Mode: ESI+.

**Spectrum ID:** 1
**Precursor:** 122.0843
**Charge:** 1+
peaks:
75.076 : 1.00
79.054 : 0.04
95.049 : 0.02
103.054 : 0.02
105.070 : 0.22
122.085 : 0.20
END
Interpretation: Unknown. Retention 834 s. CE 53.

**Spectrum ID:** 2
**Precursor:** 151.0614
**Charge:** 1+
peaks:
55.029 : 0.05 (C2H3N2+ (C4H4N2O lost))
61.011 : 0.03
69.045 : 0.03 (C3H5N2+ (C3H2N2O lost))
82.040 : 0.03 (C3H4N3+ (C3H3NO lost))
94.040 : 0.04 (C4H4N3+ (C2H3NO lost))
105.056 : 0.03
106.040 : 0.03 (C5H4N3+ (CH3NO lost))
110.035 : 0.13 (C4H4N3O+ (C2H3N lost))
133.051 : 0.05 (C6H5N4+ (H2O lost))
151.062 : 1.00 (C6H7N4O+ (precursor))
END
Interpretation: The ion is C6H7N4O+. (p = 1.00). Retention 838 s. CE 53.

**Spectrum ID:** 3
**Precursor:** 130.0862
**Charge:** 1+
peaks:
57.070 : 0.24 (C4H9+ (C2H3NO2 lost))
70.065 : 0.14 (C4H8N+ (C2H4O2 lost))
71.013 : 0.96 (C3H3O2+ (C3H9N lost))
74.096 : 0.15 (C4H12N+ (C2O2 lost))
84.081 : 0.47 (C5H10N+ (CH2O2 lost))
85.040 : 0.15
86.060 : 0.07 (C4H8NO+ (C2H4O lost))
88.039 : 1.00 (C3H6NO2+ (C3H6 lost))
95.049 : 0.09 (C6H7O+ (H2O + NH3 lost))
130.087 : 0.22 (C6H12NO2+ (precursor))
END
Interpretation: Likely formula C6H11NO2 ([M+H]+, ion C6H12NO2+). (p = 0.93). Retention 838 s. CE 53.
Possible structures for C6H11NO2 [M+H]+ (probability): 9% CC(C)NC(=O)C=CO (in silico) | 3% 3-propoxyprop-2-enamide, CCCOC=CC(N)=O | 3% 3-hydroxy-N-propylprop-2-enamide, CCCNC(=O)C=CO | 85% something else

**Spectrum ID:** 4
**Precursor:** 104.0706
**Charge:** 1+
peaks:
56.050 : 0.03
58.065 : 1.00 (C3H8N+ (CH2O2 lost))
60.081 : 0.38 (C3H10N+ (CO2 lost))
61.011 : 0.03
69.034 : 0.17 (C4H5O+ (H2O + NH3 lost))
86.060 : 0.19 (C4H8NO+ (H2O lost))
87.044 : 0.61 (C4H7O2+ (NH3 lost))
92.004 : 0.03
104.071 : 0.20 (C4H10NO2+ (precursor))
END
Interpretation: Likely formula C4H9NO2 ([M+H]+, ion C4H10NO2+). (p = 0.88). Retention 838 s. CE 53.

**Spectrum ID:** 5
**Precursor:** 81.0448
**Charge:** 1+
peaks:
53.998 : 0.37
54.034 : 1.00 (C3H4N+ (HCN lost))
81.045 : 0.61 (C4H5N2+ (precursor))
END
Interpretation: The ion is C4H5N2+. (p = 0.99). Retention 841 s. CE 53.
Possible structures for C4H4N2 [M+H]+ (probability): 8% Pyrimidine, c1cncnc1 | 8% Pyrazine, c1cnccn1 | 84% something else

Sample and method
Mass spectrometer: Thermo Q Exactive Orbitrap
Sample metadata: run type: pooled QC; chromatography: HILIC; Merck SeQuant ZIC-HILIC (150 x 2.1 mm, 5 µm); material: Duodenum; treatment group: Quality Control; sample source: Quality Control
Project: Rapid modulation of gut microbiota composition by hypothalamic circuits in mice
